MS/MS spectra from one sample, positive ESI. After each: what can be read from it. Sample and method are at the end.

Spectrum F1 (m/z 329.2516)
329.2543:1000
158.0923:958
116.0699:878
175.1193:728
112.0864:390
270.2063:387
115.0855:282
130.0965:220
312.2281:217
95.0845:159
C16H32N4O3, seen as [M+H]+. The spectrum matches C10:0 N-Acyl Arginine, CCCCCCCCCC(=O)NC(CCCN=C(N)N)C(=O)O (MSI level 2). Eluted at 6.9 min.
Peak assignments: 95.0845 = C7H11+; 112.0864 = C5H10N3+; 115.0855 = C5H11N2O+; 116.0699 = C5H10NO2+; 130.0965 = C5H12N3O+; 158.0923 = C6H12N3O2+; 270.2063 = C15H28NO3+; 312.2281 = C16H30N3O3+; 329.2543 = C16H33N4O3+ precursor

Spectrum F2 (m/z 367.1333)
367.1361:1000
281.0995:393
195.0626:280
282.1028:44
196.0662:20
Composition C16H24NaO8+; not identified further. Eluted at 7.5 min.

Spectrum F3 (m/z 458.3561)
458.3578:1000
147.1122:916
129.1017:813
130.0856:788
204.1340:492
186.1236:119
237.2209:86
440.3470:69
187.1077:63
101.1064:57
Ion C24H48N3O5+, likely [M+H]+ of C24H47N3O5; structure open. Eluted at 9.0 min.
Peak assignments: 101.1064 = C5H13N2+; 130.0856 = C6H12NO2+; 147.1122 = C6H15N2O2+; 186.1236 = C8H16N3O2+; 187.1077 = C8H15N2O3+; 204.1340 = C8H18N3O3+; 237.2209 = C16H29O+; 440.3470 = C24H46N3O4+; 458.3578 = C24H48N3O5+ precursor
Possible structures for C24H47N3O5 [M+H]+ (probability): CCCCCCCCCCCCCC(O)CC(=O)NCC(=O)NC(CCCCN)C(=O)O (in silico): 0.20; not listed: 0.80

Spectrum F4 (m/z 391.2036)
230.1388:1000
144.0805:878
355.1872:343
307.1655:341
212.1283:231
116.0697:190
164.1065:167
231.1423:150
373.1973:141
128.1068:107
Ion C17H31N2O8+, likely [M+H]+ of C17H30N2O8; structure open. Class: Carboxylic acids and derivatives. Eluted at 1.8 min.
Peak assignments: 116.0697 = C5H10NO2+; 128.1068 = C7H14NO+; 164.1065 = C10H14NO+; 212.1283 = C11H18NO3+; 230.1388 = C11H20NO4+; 307.1655 = C16H23N2O4+; 355.1872 = C17H27N2O6+; 373.1973 = C17H29N2O7+

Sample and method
Organism or sample type: Photorhabdus or Xenorhabdus
MS platform: impact
Preparation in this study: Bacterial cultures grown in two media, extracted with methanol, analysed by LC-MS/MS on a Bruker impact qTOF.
Sample metadata: material: bacterial culture extract; method: Bruker impact qTOF LC-MS/MS; extract: methanol
Study: PhotoXeno Thai screen
Keywords: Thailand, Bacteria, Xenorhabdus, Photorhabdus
